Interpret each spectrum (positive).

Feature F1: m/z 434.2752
67.055:23[C5H7+] 81.071:100[C6H9+] 93.070:45[C7H9+] 95.086:26[C7H11+] 105.070:38[C8H9+] 107.086:30[C8H11+] 119.086:25[C9H11+] 121.102:29[C9H13+] 133.101:31[C10H13+] 145.101:30[C11H13+] 159.117:21[C12H15+] 163.112:21[C11H15O+] 201.164:46[C15H21+] 219.175:50[C15H23O+]
Interpretation: Likely formula C21H36O8 ([M+NH4]+, ion C21H40NO8+). Class: Prenol lipids. Collision energy 27.5.

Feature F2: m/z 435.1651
55.019:38[C3H3O+] 69.034:26[C4H5O+] 85.029:63[C4H5O2+] 91.055:37[C7H7+] 107.050:56[C7H7O+] 121.065:48[C8H9O+] 137.060:66[C8H9O2+] 157.065:27[C11H9O+] 159.081:31[C11H11O+] 163.075:30[C10H11O2+] 201.091:54[C13H13O2+] 209.096:28[C15H13O+] 255.102:55[C16H15O3+] 273.112:100[C16H17O4+]
Interpretation: The ion is C22H27O9+. Collision energy 27.5.

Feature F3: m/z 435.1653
55.019:30[C3H3O+] 69.034:22[C4H5O+] 85.029:41[C4H5O2+] 91.055:26[C7H7+] 107.050:49[C7H7O+] 119.050:21[C8H7O+] 121.065:32[C8H9O+] 137.060:51[C8H9O2+] 157.065:22[C11H9O+] 159.080:21[C11H11O+] 201.091:39[C13H13O2+] 209.096:21[C15H13O+] 255.102:49[C16H15O3+] 273.112:100[C16H17O4+]
Interpretation: The ion is C22H27O9+. Collision energy 27.5.

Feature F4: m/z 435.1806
53.040:5[C4H5+] 91.055:5[C7H7+] 95.050:6[C6H7O+] 105.034:100[C7H5O+] 129.070:5[C10H9+] 137.060:19[C8H9O2+] 151.076:11[C9H11O2+] 157.065:3 189.091:10[C12H13O2+] 221.060:3 253.122:6[C17H17O2+] 281.117:4[C18H17O3+] 285.112:7[C17H17O4+] 313.143:10[C19H21O4+]
Interpretation: Likely formula C26H26O6 ([M+H]+, ion C26H27O6+). Collision energy 27.5.

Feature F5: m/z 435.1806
53.039:6[C4H5+] 91.055:6[C7H7+] 95.050:7[C6H7O+] 105.034:100[C7H5O+] 107.086:6[C8H11+] 119.086:6[C9H11+] 137.060:21[C8H9O2+] 151.075:11[C9H11O2+] 159.117:6[C12H15+] 189.091:12[C12H13O2+] 201.164:7[C15H21+] 253.122:7[C17H17O2+] 285.112:8[C17H17O4+] 313.143:11[C19H21O4+]
Interpretation: Likely formula C26H26O6 ([M+H]+, ion C26H27O6+). Collision energy 27.5.

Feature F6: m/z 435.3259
67.055:18[C5H7+] 81.071:32[C6H9+] 93.071:21[C7H9+] 95.086:31[C7H11+] 105.070:22[C8H9+] 107.086:30[C8H11+] 109.102:29[C8H13+] 119.086:32[C9H11+] 121.101:19[C9H13+] 133.101:22[C10H13+] 145.101:23[C11H13+] 201.164:19[C15H21+] 389.321:26[C29H41+] 435.327:100[C30H43O2+ precursor]
Interpretation: The ion is C30H43O2+. Class: Prenol lipids. Collision energy 27.5.

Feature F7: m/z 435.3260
81.071:16[C6H9+] 95.086:25[C7H11+] 105.034:49[C7H5O+] 105.070:20[C8H9+] 107.086:27[C8H11+] 119.086:30[C9H11+] 121.101:17[C9H13+] 133.101:22[C10H13+] 145.101:25[C11H13+] 159.117:29[C12H15+] 175.148:18[C13H19+] 187.148:17[C14H19+] 201.164:38[C15H21+] 435.326:100[C30H43O2+ precursor]
Interpretation: The ion is C30H43O2+. Collision energy 27.5.

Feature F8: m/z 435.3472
99.045:3 111.044:3 125.060:10[C7H9O2+] 141.055:5[C7H9O3+] 153.055:100[C8H9O3+] 417.337:11[C27H45O3+] 435.347:35[C27H47O4+ precursor]
Interpretation: The ion is C27H47O4+. Collision energy 27.5.

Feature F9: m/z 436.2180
69.034:19[C4H5O+] 81.034:16[C5H5O+] 85.029:53[C4H5O2+] 87.008:27 91.055:23[C7H7+] 93.070:88[C7H9+] 95.086:23[C7H11+] 97.029:26[C5H5O2+] 105.019:35 107.086:100[C8H11+] 109.029:16[C6H5O2+] 127.039:40[C6H7O3+] 135.117:66[C10H15+] 145.050:26[C6H9O4+]
Interpretation: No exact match. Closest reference: 2-[(2E)-4-hydroxy-3,7-dimethylocta-2,6-dienoxy]-6-(hydroxymethyl)oxane-3,4,5-triol, CC(C)=CCC(O)C(C)=CCOC1OC(CO)C(O)C(O)C1O ([M+NH4]+ 350.2173), shifted by +86.0004 (+C3H2O3). Ion C19H34NO10+, neutral C19H30O10. The scaffold is a hypothesis. Collision energy 27.5.

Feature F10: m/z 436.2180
67.055:6[C5H7+] 69.071:8[C5H9+] 81.071:8[C6H9+] 85.029:7[C4H5O2+] 87.008:3 93.070:19[C7H9+] 95.086:54[C7H11+] 105.019:9[C3H5O4+] 107.086:19[C8H11+] 109.102:5[C8H13+] 127.039:3 135.117:15[C10H15+] 153.127:100[C10H17O+] 249.060:3
Interpretation: Likely formula C19H30O10 ([M+NH4]+, ion C19H34NO10+). Collision energy 27.5.

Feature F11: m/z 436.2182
69.034:15[C4H5O+] 85.029:32[C4H5O2+] 87.008:18[C3H3O3+] 93.070:25[C7H9+] 95.086:38[C7H11+] 105.019:24[C3H5O4+] 107.086:19[C8H11+] 127.039:25[C6H7O3+] 135.117:19[C10H15+] 153.128:100[C10H17O+] 167.071:17[C9H11O3+] 181.050:31[C9H9O4+] 182.054:19 234.084:17
Interpretation: Likely formula C19H30O10 ([M+NH4]+, ion C19H34NO10+). Collision energy 27.5.
Structure candidates for C19H30O10 [M+NH4]+, most likely first: CC(C)C1=C(OC2OC(COC(=O)CC(=O)O)C(O)C(O)C2O)CC(C)(O)CC1: 0.08 | CC(C)C1=CC(OC2OC(COC(=O)CC(=O)O)C(O)C(O)C2O)C(C)(O)CC1: 0.07 | something else: 0.85

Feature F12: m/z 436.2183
81.071:54[C6H9+] 85.029:22[C4H5O2+] 87.008:12 91.055:14[C7H7+] 93.071:98[C7H9+] 95.086:32[C7H11+] 97.029:12[C5H5O2+] 105.019:15 107.086:67[C8H11+] 109.102:13[C8H13+] 127.039:19[C6H7O3+] 135.117:100[C10H15+] 137.133:42[C10H17+] 145.049:11[C6H9O4+]
Interpretation: Level 3: related to the [M+NH4]+ ion of 2-[(2E)-4-hydroxy-3,7-dimethylocta-2,6-dienoxy]-6-(hydroxymethyl)oxane-3,4,5-triol, CC(C)=CCC(O)C(C)=CCOC1OC(CO)C(O)C(O)C1O, with +C3H2O3 (+86.0004 Da). So [M+NH4]+ of C19H30O10. Likely change: a malonyl group added. The scaffold is a hypothesis. Collision energy 27.5.

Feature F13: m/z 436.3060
57.071:5[C4H9+] 70.066:13[C4H8N+] 88.076:18[C4H10NO+] 102.092:12[C5H12NO+] 135.045:3[C8H7O2+] 163.039:62[C9H7O3+] 207.065:71[C11H11O4+] 256.264:45[C16H34NO+] 436.306:100[C25H42NO5+ precursor]
Interpretation: Tentative composition C25H42NO5+. Collision energy 27.5.

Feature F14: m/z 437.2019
57.071:4 67.055:4[C5H7+] 81.071:4 85.029:8[C4H5O2+] 85.065:100[C5H9O+] 93.070:5[C7H9+] 97.065:16[C6H9O+] 103.076:6[C5H11O2+] 105.019:7[C3H5O4+] 107.086:5[C8H11+] 127.039:5[C6H7O3+] 135.117:4 153.127:9[C10H17O+] 171.138:6[C10H19O2+]
Interpretation: Tentative composition C19H33O11+. Collision energy 27.5.

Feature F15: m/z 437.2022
67.055:7[C5H7+] 69.071:7[C5H9+] 70.050:6 81.071:7[C6H9+] 85.029:9[C4H5O2+] 93.071:27[C7H9+] 95.086:59[C7H11+] 97.029:6[C5H5O2+] 105.019:5[C3H5O4+] 107.086:26[C8H11+] 127.039:6[C6H7O3+] 135.117:21[C10H15+] 153.128:100[C10H17O+] 257.190:8[C18H25O+]
Interpretation: Likely formula C19H32O11 ([M+H]+, ion C19H33O11+). Collision energy 27.5.

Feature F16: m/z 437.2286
89.060:5[C4H9O2+] 164.107:9[C10H14NO+] 210.113:100[C11H16NO3+] 437.229:20[C22H33N2O7+ precursor]
Interpretation: Tentative composition C22H33N2O7+. Collision energy 27.5.

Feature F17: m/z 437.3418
81.071:54[C6H9+] 95.086:81[C7H11+] 107.086:48[C8H11+] 109.102:39[C8H13+] 119.086:100[C9H11+] 121.101:38[C9H13+] 133.101:35[C10H13+] 137.133:35[C10H17+] 145.101:40[C11H13+] 159.117:32[C12H15+] 191.180:77[C14H23+] 201.164:51[C15H21+] 203.180:31[C15H23+] 437.343:81[C30H45O2+ precursor]
Interpretation: The ion is C30H45O2+. Class: Prenol lipids. Collision energy 27.5.

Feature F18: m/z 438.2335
69.034:29[C4H5O+] 69.071:21[C5H9+] 81.034:22[C5H5O+] 81.071:100[C6H9+] 85.029:69[C4H5O2+] 87.008:32[C3H3O3+] 95.086:35[C7H11+] 97.029:29[C5H5O2+] 105.019:38[C3H5O4+] 127.039:44[C6H7O3+] 133.101:62[C10H13+] 137.096:30[C9H13O+] 137.132:36[C10H17+] 191.143:30[C13H19O+]
Interpretation: Likely formula C19H32O10 ([M+NH4]+, ion C19H36NO10+). Collision energy 27.5.

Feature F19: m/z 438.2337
67.055:13[C5H7+] 69.034:19[C4H5O+] 81.034:13[C5H5O+] 81.071:100[C6H9+] 85.029:40[C4H5O2+] 87.008:18[C3H3O3+] 95.086:31[C7H11+] 97.029:21[C5H5O2+] 105.019:35[C3H5O4+] 127.039:26[C6H7O3+] 133.101:18[C10H13+] 137.133:32[C10H17+] 145.050:15[C6H9O4+] 155.143:14[C10H19O+]
Interpretation: Likely formula C19H32O10 ([M+NH4]+, ion C19H36NO10+). Collision energy 27.5.

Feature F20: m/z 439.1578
69.034:3[C4H5O+] 69.071:2[C5H9+] 81.071:10[C6H9+] 85.029:5[C4H5O2+] 85.065:4[C5H9O+] 95.086:7[C7H11+] 99.081:3[C6H11O+] 109.029:2[C6H5O2+] 127.039:3[C6H7O3+] 137.133:4[C10H17+] 155.143:3[C10H19O+] 191.143:4[C13H19O+] 191.164:7[C10H23O3+] 439.158:100[C19H28NaO10+ precursor]
Interpretation: Tentative composition C19H28NaO10+. Collision energy 27.5.

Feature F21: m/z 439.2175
67.055:11[C5H7+] 69.071:24[C5H9+] 81.071:87[C6H9+] 85.029:24[C4H5O2+] 85.065:32[C5H9O+] 87.008:11[C3H3O3+] 95.086:43[C7H11+] 97.029:12[C5H5O2+] 99.081:23[C6H11O+] 127.039:12[C6H7O3+] 137.133:38[C10H17+] 155.143:91[C10H19O+] 173.154:100[C10H21O2+] 191.164:14[C10H23O3+]
Interpretation: Likely formula C19H34O11 ([M+H]+, ion C19H35O11+). Collision energy 27.5.

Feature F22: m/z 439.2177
69.034:12[C4H5O+] 69.071:22[C5H9+] 81.071:74[C6H9+] 85.029:21[C4H5O2+] 85.065:26[C5H9O+] 87.008:10[C3H3O3+] 95.086:33[C7H11+] 99.081:20[C6H11O+] 127.039:14[C6H7O3+] 137.133:27[C10H17+] 155.143:83[C10H19O+] 173.154:100[C10H21O2+] 175.148:9[C13H19+] 191.164:11[C10H23O3+]
Interpretation: Likely formula C19H34O11 ([M+H]+, ion C19H35O11+). Collision energy 27.5.

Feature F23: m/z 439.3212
67.055:17[C5H7+] 81.071:16[C6H9+] 93.071:12[C7H9+] 95.086:19[C7H11+] 105.070:18[C8H9+] 107.086:18[C8H11+] 109.102:21[C8H13+] 119.086:19[C9H11+] 121.102:13[C9H13+] 147.117:11[C11H15+] 161.133:11[C12H17+] 207.174:14[C14H23O+] 217.122:34 439.320:100[C29H43O3+ precursor]
Interpretation: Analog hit: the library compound | CC(=CCCC(C)C1CCC2(C)C3=CCC4C(C)(C)C(=O)CCC4(C)C3CCC12C)C(=O)O | [M+H]+ | delta -16.0313 | -CH4. Ion C29H43O3+, neutral C29H42O3. Treat the relationship as a lead only. Collision energy 27.5.

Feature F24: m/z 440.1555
69.034:9[C4H5O+] 78.035:11[C5H4N+] 81.034:13[C5H5O+] 85.029:9[C4H5O2+] 91.055:8[C7H7+] 106.029:56[C6H4NO+] 109.029:9[C6H5O2+] 124.040:100[C6H6NO2+] 127.039:7[C6H7O3+] 164.071:5[C9H10NO2+] 232.061:5[C12H10NO4+] 250.071:17[C12H12NO5+] 268.082:58[C12H14NO6+] 286.093:5[C12H16NO7+]
Interpretation: Likely formula C20H25NO10 ([M+H]+, ion C20H26NO10+). Collision energy 27.5.

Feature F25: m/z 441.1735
69.034:2[C4H5O+] 85.029:2[C4H5O2+] 86.097:2 93.071:2[C7H9+] 133.101:2[C10H13+] 164.070:2 193.121:3 287.038:3[C9H12NaO9+] 289.053:4 355.173:3[C16H28NaO7+] 379.173:2[C18H28NaO7+] 397.184:25[C18H30NaO8+] 423.163:15[C19H28NaO9+] 441.173:100[C19H30NaO10+ precursor]
Interpretation: Likely formula C19H30O10 ([M+Na]+, ion C19H30NaO10+). Collision energy 27.5.
Structure candidates for C19H30O10 [M+Na]+, most likely first: CC(C)C1=CC(OC2OC(COC(=O)CC(=O)O)C(O)C(O)C2O)C(C)(O)CC1: 0.07 | C=CC(C)(O)CCC=C(C)COC1OC(COC(=O)CC(=O)O)C(O)C(O)C1O (in silico): 0.03 | something else: 0.90

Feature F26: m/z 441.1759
81.034:5[C5H5O+] 85.029:4[C4H5O2+] 95.050:6[C6H7O+] 97.029:3 121.029:100[C7H5O2+] 139.039:17[C7H7O3+] 265.071:9[C13H13O6+] 283.081:20[C13H15O7+]
Interpretation: Likely formula C21H28O10 ([M+H]+, ion C21H29O10+). Class: Benzene and substituted derivatives. Collision energy 27.5.
Structure candidates for C21H28O10 [M+H]+, most likely first: O=C1CCC(O)(CCOC2OC(COC(=O)c3ccc(O)cc3)C(O)C(O)C2O)CC1 (in silico): 0.18 | something else: 0.82

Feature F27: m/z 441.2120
69.034:12[C4H5O+] 85.029:19[C4H5O2+] 95.086:20[C7H11+] 97.029:15[C5H5O2+] 105.070:15[C8H9+] 107.086:23[C8H11+] 109.102:14[C8H13+] 119.086:40[C9H11+] 121.101:36[C9H13+] 127.039:14[C6H7O3+] 133.101:35[C10H13+] 175.148:100[C13H19+] 177.164:37[C13H21+] 205.159:26[C14H21O+]
Interpretation: The ion is C22H33O9+. Collision energy 27.5.

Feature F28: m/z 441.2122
81.034:24[C5H5O+] 85.029:30[C4H5O2+] 95.050:23[C6H7O+] 95.086:27[C7H11+] 105.070:18[C8H9+] 107.086:23[C8H11+] 109.065:25[C7H9O+] 119.086:60[C9H11+] 127.039:21[C6H7O3+] 133.101:100[C10H13+] 173.133:25[C13H17+] 175.148:86[C13H19+] 217.159:22[C15H21O+] 235.169:23[C15H23O2+]
Interpretation: Likely formula C22H32O9 ([M+H]+, ion C22H33O9+). Collision energy 27.5.

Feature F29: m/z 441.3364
95.086:16[C7H11+] 107.086:19[C8H11+] 119.086:18[C9H11+] 133.101:15[C10H13+] 135.117:16[C10H15+] 153.091:15 189.164:24[C14H21+] 207.174:42[C14H23O+] 209.154:13 215.143:28[C15H19O+] 219.138:18 233.154:14[C15H21O2+] 423.325:19 441.336:100[C29H45O3+ precursor]
Interpretation: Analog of 3-Hydroxy-11-ursen-28,13-olide (CC1CCC23CCC4(C)C5(C)CCC6C(C)(C)C(O)CCC6(C)C5C=CC4(OC2=O)C3C1C); mass difference -14.0157, -CH2. Likely C29H44O3, observed as [M+H]+. The link is tentative. Collision energy 27.5.

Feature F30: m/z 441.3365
67.055:4 81.071:5[C6H9+] 95.086:4[C7H11+] 109.102:7[C8H13+] 119.086:3 137.096:10[C9H13O+] 165.091:100[C10H13O2+] 177.091:6[C11H13O2+] 205.122:10[C13H17O2+] 303.195:5[C19H27O3+] 441.336:13[C29H45O3+ precursor]
Interpretation: The ion is C29H45O3+. Class: Prenol lipids. Collision energy 27.5.

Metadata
Organism listed for the study: Forsythia viridissima
Mass spectrometer: Q Exactive
Study: Reference metabolome of Forsythia viridissima, several tissues, redundant spectra removed
